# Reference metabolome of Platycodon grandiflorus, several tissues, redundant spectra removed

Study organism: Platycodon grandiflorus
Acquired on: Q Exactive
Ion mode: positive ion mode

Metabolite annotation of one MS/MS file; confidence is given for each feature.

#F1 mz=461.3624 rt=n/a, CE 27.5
55.0551:393[C4H7+] 57.0708:562[C4H9+] 69.0706:430[C5H9+] 71.0864:580[C5H11+] 79.0552:182[C6H7+] 81.0706:852[C6H9+] 83.0863:470[C6H11+] 85.1020:215[C6H13+] 93.0706:283[C7H9+] 95.0863:574[C7H11+] 97.1017:318[C7H13+] 99.0444:205[C5H7O2+] 107.0857:173[C8H11+] 109.0650:187[C7H9O+] 109.1016:326[C8H13+] 111.1172:222[C8H15+] 121.1014:191[C9H13+] 127.0389:323[C6H7O3+] 137.0600:999[C8H9O2+] 145.1014:178[C11H13+] 151.0758:204[C9H11O2+] 159.1175:196[C12H15+] 173.0962:653[C12H13O+] 187.1119:393[C13H15O+] 205.1227:202[C13H17O2+] 383.3305:358[C27H43O+ (loss of C2H6O3)] 397.3469:231[C28H45O+ (loss of CH2O2 + H2O)] 401.3415:406[C27H45O2+ (loss of C2H4O2)]
Ion formula C29H49O4+; adduct and structure open. Confidence 0.92.

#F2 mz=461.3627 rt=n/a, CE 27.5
55.0552:214 67.0551:256[C5H7+] 69.0708:345[C5H9+] 81.0706:514[C6H9+] 83.0863:205[C6H11+] 93.0705:346[C7H9+] 95.0861:663[C7H11+] 105.0704:222[C8H9+] 107.0860:539[C8H11+] 109.1016:562[C8H13+] 119.0858:345[C9H11+] 121.1015:855[C9H13+] 123.1171:630[C9H15+] 133.1013:255[C10H13+] 135.1171:306[C10H15+] 137.1326:225 145.1013:204[C11H13+] 147.1169:181[C11H15+] 159.1169:205[C12H15+] 177.1640:291[C13H21+] 181.1223:203 187.1482:162[C14H19+] 201.1640:164[C15H21+] 207.1743:184[C14H23O+] 219.1745:186[C15H23O+] 407.3311:300[C29H43O+ (loss of 3 H2O)] 425.3419:999[C29H45O2+ (loss of 2 H2O)] 443.3539:435[C29H47O3+ (loss of H2O)]
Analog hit: Panaxatriol | CC1(C)CCCC(C)(C2CCC3(C)C2C(O)CC2C4(C)CCC(O)C(C)(C)C4C(O)CC23C)O1 | [M+H-H2O]+ | delta +1.9793 | +O -CH2. Ion formula C29H49O4+. Treat the relationship as a lead only.

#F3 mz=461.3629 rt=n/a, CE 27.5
55.0552:278[C4H7+] 67.0551:386[C5H7+] 69.0707:559[C5H9+] 81.0706:796[C6H9+] 83.0863:236[C6H11+] 93.0704:451[C7H9+] 95.0861:999[C7H11+] 105.0704:301[C8H9+] 107.0860:845[C8H11+] 109.1016:854[C8H13+] 119.0859:477[C9H11+] 121.1014:732[C9H13+] 123.1172:582[C9H15+] 133.1014:338[C10H13+] 135.1169:479[C10H15+] 137.1325:255[C10H17+] 147.1169:221[C11H15+] 151.1483:311 153.1274:220 161.1331:207[C12H17+] 163.1485:422[C12H19+] 177.1643:248 187.1483:258[C14H19+] 205.1588:528[C14H21O+] 223.1693:774[C14H23O2+] 425.3412:374[C29H45O2+ (loss of 2 H2O)] 443.3531:701[C29H47O3+ (loss of H2O)] 461.3677:362[C29H49O4+ precursor]
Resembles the [M+H-H2O]+ spectrum of Protopanaxatriol (CC(C)=CCCC(C)(O)C1CCC2(C)C1C(O)CC1C3(C)CCC(O)C(C)(C)C3C(O)CC12C, m/z 459.3833); the precursor differs by +O -CH2. Ion formula C29H49O4+. The formula is firmer than the structure.

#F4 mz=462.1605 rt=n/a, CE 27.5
91.0545:62[C7H7+] 119.0495:189[C8H7O+] 147.0441:999[C9H7O2+] 177.0547:90[C10H9O3+]
C19H28NO12+; most likely C19H24O12 as [M+NH4]+. No structure assigned. Confidence 0.91.

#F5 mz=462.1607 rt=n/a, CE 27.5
85.0291:81[C4H5O2+] 89.0391:49[C7H5+] 117.0338:155[C8H5O+] 145.0285:420[C9H5O2+] 147.0441:142[C9H7O2+] 149.0598:55[C9H9O2+] 177.0547:999[C10H9O3+]
C19H28NO12+; most likely C19H24O12 as [M+NH4]+. No structure assigned. Confidence 0.94.

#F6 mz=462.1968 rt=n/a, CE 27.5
69.0343:94[C4H5O+] 81.0341:54[C5H5O+] 85.0291:132[C4H5O2+] 87.0085:59[C3H3O3+] 91.0549:46[C7H7+] 93.0704:53[C7H9+] 97.0291:45[C5H5O2+] 105.0702:63[C8H9+] 107.0858:123[C8H11+] 127.0393:90[C6H7O3+] 133.1016:119[C10H13+] 135.1165:129[C10H15+] 150.0911:74[C9H12NO+] 161.0963:72[C11H13O+] 179.1068:262[C11H15O2+] 197.1173:999[C11H17O3+]
C20H32NO11+; most likely C20H28O11 as [M+NH4]+. No structure assigned. Confidence 1.00.
Chance of each structure for C20H28O11 [M+NH4]+: CC1(C)CC(OC2OC(COC(=O)CC(=O)O)C(O)C(O)C2O)CC2(C)OC(=O)C=C12 (in silico): 12% | other: 88%

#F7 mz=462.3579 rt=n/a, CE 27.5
69.0707:134[C5H9+] 79.0549:132[C6H7+] 81.0707:261[C6H9+] 93.0705:306[C7H9+] 95.0861:377[C7H11+] 97.0653:185[C6H9O+] 99.0811:169[C6H11O+] 105.0704:211[C8H9+] 107.0860:444[C8H11+] 109.1016:297[C8H13+] 119.0859:470[C9H11+] 121.1014:289[C9H13+] 123.1171:141[C9H15+] 133.1013:400[C10H13+] 135.0806:131[C9H11O+] 135.1170:356[C10H15+] 145.1013:146[C11H13+] 147.1169:189[C11H15+] 159.1171:172[C12H15+] 161.1325:165[C12H17+] 173.1328:134[C13H17+] 175.1482:164[C13H19+] 189.1638:347[C14H21+] 207.1745:300[C14H23O+] 409.3102:328[C28H41O2+ (loss of 2 H2O + NH3)] 427.3216:529[C28H43O3+ (loss of H2O + NH3)] 445.3317:999[C28H45O4+ (loss of NH3)] 446.3358:123
C28H48NO4+; most likely C28H44O4 as [M+NH4]+. No structure assigned. Confidence 0.98.

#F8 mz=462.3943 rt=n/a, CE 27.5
55.0551:146[C4H7+] 67.0550:219[C5H7+] 69.0707:190[C5H9+] 69.0835:167 71.0499:159[C4H7O+] 81.0706:553[C6H9+] 85.0655:162[C5H9O+] 93.0705:333[C7H9+] 95.0861:999[C7H11+] 105.0704:273[C8H9+] 107.0860:485[C8H11+] 109.1016:574[C8H13+] 119.0859:338[C9H11+] 121.1015:444[C9H13+] 123.1171:215[C9H15+] 133.1014:365[C10H13+] 135.1170:296[C10H15+] 137.1325:142[C10H17+] 147.1172:290[C11H15+] 149.1326:302[C11H17+] 161.1327:196[C12H17+] 175.1482:192[C13H19+] 189.1640:234[C14H21+] 203.1798:177[C15H23+] 207.1743:161[C14H23O+] 409.3466:452[C29H45O+ (loss of 2 H2O + NH3)] 427.3575:928[C29H47O2+ (loss of H2O + NH3)] 445.3679:937[C29H49O3+ (loss of NH3)]
Ion formula C29H52NO3+; adduct and structure open. Confidence 1.00.

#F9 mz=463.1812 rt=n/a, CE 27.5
67.0550:291[C5H7+] 79.0549:319[C6H7+] 81.0706:684[C6H9+] 83.0499:307[C5H7O+] 93.0705:840[C7H9+] 95.0496:330[C6H7O+] 95.0861:528[C7H11+] 97.0654:404[C6H9O+] 105.0703:610[C8H9+] 107.0860:433[C8H11+] 109.0652:397[C7H9O+] 111.0808:398[C7H11O+] 119.0859:328[C9H11+] 121.0651:725[C8H9O+] 133.1014:385[C10H13+] 139.0754:459[C8H11O2+] 147.1169:745[C11H15+] 165.1274:304[C11H17O+] 169.1223:399[C10H17O2+] 175.1118:583[C12H15O+] 189.1275:301[C13H17O+] 193.1225:736[C12H17O2+] 199.1119:312[C14H15O+] 211.1329:696[C12H19O3+] 217.1224:999[C14H17O2+] 229.1435:285[C12H21O4+] 235.1329:948[C14H19O3+] 253.1434:704[C14H21O4+]
Tentative composition C20H31O12+. Confidence 0.82.

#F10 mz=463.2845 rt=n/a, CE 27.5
67.0551:73[C5H7+] 81.0706:95[C6H9+] 91.0547:59[C7H7+] 93.0706:90[C7H9+] 95.0861:143[C7H11+] 105.0705:82[C8H9+] 107.0860:90[C8H11+] 119.0859:89[C9H11+] 121.1017:59[C9H13+] 133.1014:55[C10H13+] 143.0858:73[C11H11+] 145.1015:63[C11H13+] 155.0858:118[C12H11+] 157.1012:101[C12H13+] 159.1172:61[C12H15+] 169.1014:73[C13H13+] 181.1014:90[C14H13+] 193.1015:108[C15H13+] 195.1172:105[C15H15+] 207.1171:170[C16H15+] 209.1325:97[C16H17+] 221.1326:183[C17H17+] 223.1484:67[C17H19+] 235.1482:71[C18H19+] 269.1537:83[C18H21O2+] 323.2000:93 445.2731:83 463.2845:999[C30H39O4+ precursor]
Ion formula C30H39O4+; adduct and structure open. Confidence 1.00.

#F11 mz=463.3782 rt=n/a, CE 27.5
55.0551:100[C4H7+] 57.0708:281[C4H9+] 67.0551:79[C5H7+] 69.0707:248[C5H9+] 71.0864:196[C5H11+] 81.0706:223[C6H9+] 83.0861:183[C6H11+] 85.1016:150[C6H13+] 93.0705:82[C7H9+] 95.0860:210[C7H11+] 97.1018:100[C7H13+] 105.0704:81[C8H9+] 107.0860:67[C8H11+] 109.0651:117[C7H9O+] 109.1018:78[C8H13+] 123.0808:106[C8H11O+] 125.0599:136[C7H9O2+] 127.0755:386[C7H11O2+] 133.1014:60[C10H13+] 139.0754:999[C8H11O2+] 167.0705:73[C9H11O3+] 177.0907:111[C11H13O2+] 319.3004:104[C22H39O+] 347.3307:133[C24H43O+] 373.3096:69 417.3725:154[C28H49O2+ (loss of CH2O2)] 445.3678:275[C29H49O3+ (loss of H2O)] 463.3768:236[C29H51O4+ precursor]
Ion formula C29H51O4+; adduct and structure open. Confidence 0.98.

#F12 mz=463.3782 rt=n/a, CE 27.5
55.0551:175[C4H7+] 57.0708:410[C4H9+] 67.0550:92[C5H7+] 69.0707:384[C5H9+] 71.0863:278[C5H11+] 79.0549:90[C6H7+] 81.0704:218[C6H9+] 83.0862:169[C6H11+] 85.1018:129[C6H13+] 93.0704:122[C7H9+] 95.0860:228[C7H11+] 97.1017:96[C7H13+] 99.0444:93[C5H7O2+] 105.0701:104[C8H9+] 107.0859:95[C8H11+] 109.0652:131[C7H9O+] 109.1015:117[C8H13+] 123.1173:111[C9H15+] 125.0600:168[C7H9O2+] 127.0757:467[C7H11O2+] 137.0597:91[C8H9O2+] 139.0754:999[C8H11O2+] 177.0916:171[C11H13O2+] 319.3006:93[C22H39O+] 347.3317:112[C24H43O+] 417.3720:190 445.3668:461 463.3823:274[C29H51O4+ precursor]
Ion formula C29H51O4+; adduct and structure open. Confidence 0.98.
Chance of each structure for C29H50O4 [M+H]+: CC1=C(C)C(=O)C2(CCC(C)(O)CCCC(C)CCCC(C)CCCC(C)C)OC2(C)C1=O: 13% | Alpha-Tocospiro A, CC(=O)C1(O)C(C)=C(C)C(=O)C12CCC(C)(CCCC(C)CCCC(C)CCCC(C)C)O2: 13% | CC1=C(CCC(C)(O)CCCC(C)CCCC(C)CCCC(C)C)C(=O)C2(C)OC2(C)C1=O: 10% | CC1=C2CCC(C)(CCCC(C)CCCC(C)CCCC(C)C)OC23OC3(C)C(C)(O)C1=O: 8% | CC1=C(C)C(=O)C2(C)OC(C)(CCCC(C)CCCC(C)CCCC(C)C)CCC2(O)C1=O: 7% | other: 49%

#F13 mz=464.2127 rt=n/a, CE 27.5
57.0344:45[C3H5O+] 61.0293:89[C2H5O2+] 69.0343:167[C4H5O+] 81.0342:70[C5H5O+] 85.0291:999[C4H5O2+] 89.0603:51[C4H9O2+] 91.0396:52[C3H7O3+] 97.0290:263[C5H5O2+] 99.0446:42[C5H7O2+] 105.0703:63[C8H9+] 109.0289:86[C6H5O2+] 127.0392:276[C6H7O3+] 145.0496:511[C6H9O4+] 163.0603:234[C6H11O5+]
C20H34NO11+; most likely C20H30O11 as [M+NH4]+. No structure assigned. Likely class: Organooxygen compounds. Confidence 0.99.
Chance of each structure for C20H30O11 [M+NH4]+: OCC1OC(OCC2OC(OCCc3ccccc3)C(O)C(O)C2O)C(O)C(O)C1O: 13% | Phenethyl sophoroside, OCC1OC(OC2C(OCCc3ccccc3)OC(CO)C(O)C2O)C(O)C(O)C1O: 7% | other: 80%

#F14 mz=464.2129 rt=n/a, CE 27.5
57.0344:46[C3H5O+] 61.0293:78[C2H5O2+] 69.0343:164[C4H5O+] 81.0342:63[C5H5O+] 85.0291:999[C4H5O2+] 91.0395:55[C3H7O3+] 97.0289:240[C5H5O2+] 109.0288:86[C6H5O2+] 127.0392:237[C6H7O3+] 145.0496:490[C6H9O4+] 163.0603:201[C6H11O5+]
C20H34NO11+; most likely C20H30O11 as [M+NH4]+. No structure assigned. Likely class: Organooxygen compounds. Confidence 0.99.
Chance of each structure for C20H30O11 [M+NH4]+: OCC1OC(OCC2OC(OCCc3ccccc3)C(O)C(O)C2O)C(O)C(O)C1O: 13% | Phenethyl sophoroside, OCC1OC(OC2C(OCCc3ccccc3)OC(CO)C(O)C2O)C(O)C(O)C1O: 7% | other: 80%

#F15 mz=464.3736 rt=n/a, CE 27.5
55.0551:310[C4H7+] 67.0551:601[C5H7+] 69.0708:580[C5H9+] 79.0550:278[C6H7+] 81.0706:949[C6H9+] 83.0864:369[C6H11+] 91.0550:273[C7H7+] 93.0707:419[C7H9+] 95.0861:952[C7H11+] 105.0705:539[C8H9+] 107.0860:741[C8H11+] 109.1016:695[C8H13+] 119.0859:593[C9H11+] 121.1016:515[C9H13+] 123.1170:999[C9H15+] 133.1017:460[C10H13+] 135.1171:411[C10H15+] 145.1012:539[C11H13+] 155.0104:268 159.1171:336[C12H15+] 161.1331:250[C12H17+] 173.1323:247[C13H17+] 177.1640:252[C13H21+] 189.1638:247[C14H21+] 311.2602:500 383.3327:447[C27H43O+ (loss of CH7NO3)] 411.3265:807[C28H43O2+ (loss of 2 H2O + NH3)] 429.3386:689[C28H45O3+ (loss of H2O + NH3)]
Tentative composition C28H50NO4+. Confidence 0.89.

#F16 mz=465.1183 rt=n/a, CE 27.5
69.0343:93[C4H5O+] 81.0707:100[C6H9+] 83.0498:226[C5H7O+] 85.0291:140[C4H5O2+] 95.0861:129[C7H11+] 97.0291:72[C5H5O2+] 109.1016:72 111.0446:133[C6H7O2+] 119.0859:84[C9H11+] 153.0182:187[C7H5O4+] 171.0654:232[C8H11O4+] 257.0449:94[C14H9O5+] 286.0471:107[C15H10O6+•] 311.0551:169[C17H11O6+] 365.0665:78[C20H13O7+] 375.0858:105 386.0777:78 387.0853:83 393.0602:148[C21H13O8+ (loss of C4H8O)] 403.0811:302[C23H15O7+ (loss of C2H6O2)] 415.0822:107[C24H15O7+ (loss of CH6O2)] 419.0754:171 420.0839:146[C23H16O8+•] 431.0757:86 432.0844:709[C24H16O8+•] 435.1076:486[C24H19O8+ (loss of CH2O)] 447.1076:997[C25H19O8+ (loss of H2O)] 465.1207:999[C25H21O9+ precursor]
Ion formula C25H21O9+; adduct and structure open. Confidence 1.00.

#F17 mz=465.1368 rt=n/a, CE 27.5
69.0831:21 216.0758:132[C11H13NaO3+•] 217.0835:122[C11H14NaO3+] 227.0522:23 271.0425:43[C9H12NaO8+] 379.1364:68[C17H24NaO8+ (loss of C3H2O3)] 421.1468:452[C19H26NaO9+ (loss of CO2)] 422.1493:32 465.1367:999[C20H26NaO11+ precursor]
C20H26NaO11+; most likely C20H26O11 as [M+Na]+. No structure assigned. Confidence 0.96.
Chance of each structure for C20H26O11 [M+Na]+: CC=Cc1cc(OC)c(OC2OC(COC(=O)CC(=O)O)C(O)C(O)C2O)c(OC)c1 (in silico): 18% | other: 82%

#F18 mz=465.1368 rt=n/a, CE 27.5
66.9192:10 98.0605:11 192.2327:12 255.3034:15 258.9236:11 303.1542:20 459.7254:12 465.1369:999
Unassigned.

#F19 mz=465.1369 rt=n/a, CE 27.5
81.0707:29[C6H9+] 85.0291:23[C4H5O2+] 93.0705:23[C7H9+] 105.0705:28[C8H9+] 201.0523:43[C10H10NaO3+] 216.0759:274[C11H13NaO3+•] 217.0836:172[C11H14NaO3+] 227.0529:27[C8H12NaO6+] 257.0447:155 271.0423:41[C9H12NaO8+] 286.0481:27 379.1360:61[C17H24NaO8+ (loss of C3H2O3)] 421.1469:508[C19H26NaO9+ (loss of CO2)] 422.1516:28 465.1367:999[C20H26NaO11+ precursor]
C20H26NaO11+; most likely C20H26O11 as [M+Na]+. No structure assigned. Confidence 0.96.

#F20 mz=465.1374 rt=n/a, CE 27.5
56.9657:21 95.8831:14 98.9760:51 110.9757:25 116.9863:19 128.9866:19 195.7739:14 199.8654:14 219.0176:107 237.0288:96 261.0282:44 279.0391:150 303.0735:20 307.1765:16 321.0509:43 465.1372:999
No confident match or formula.

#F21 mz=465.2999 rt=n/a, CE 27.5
81.0706:216[C6H9+] 91.0548:274[C7H7+] 93.0704:263[C7H9+] 95.0861:289[C7H11+] 105.0703:568[C8H9+] 107.0860:263[C8H11+] 119.0858:465[C9H11+] 129.0700:182[C10H9+] 131.0857:555[C10H11+] 133.1013:230[C10H13+] 143.0855:400[C11H11+] 145.1012:664[C11H13+] 157.1012:436[C12H13+] 159.1169:375[C12H15+] 169.1013:248[C13H13+] 171.1169:272[C13H15+] 173.1326:353[C13H17+] 183.1169:263[C14H15+] 185.1326:526[C14H17+] 187.1481:413[C14H19+] 197.1326:227[C15H17+] 199.1482:377[C15H19+] 201.1275:262[C14H17O+] 203.1430:298[C14H19O+] 303.0500:539 419.2943:221[C29H39O2+ (loss of CH2O2)] 447.2897:264[C30H39O3+ (loss of H2O)] 465.2999:999[C30H41O4+ precursor]
Ion formula C30H41O4+; adduct and structure open. Confidence 0.99.

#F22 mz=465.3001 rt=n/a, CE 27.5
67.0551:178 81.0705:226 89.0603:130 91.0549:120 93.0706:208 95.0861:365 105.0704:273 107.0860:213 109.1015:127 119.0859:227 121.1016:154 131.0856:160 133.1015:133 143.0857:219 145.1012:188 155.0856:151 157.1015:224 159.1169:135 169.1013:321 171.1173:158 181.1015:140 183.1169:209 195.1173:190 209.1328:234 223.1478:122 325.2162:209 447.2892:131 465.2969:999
Not annotated.
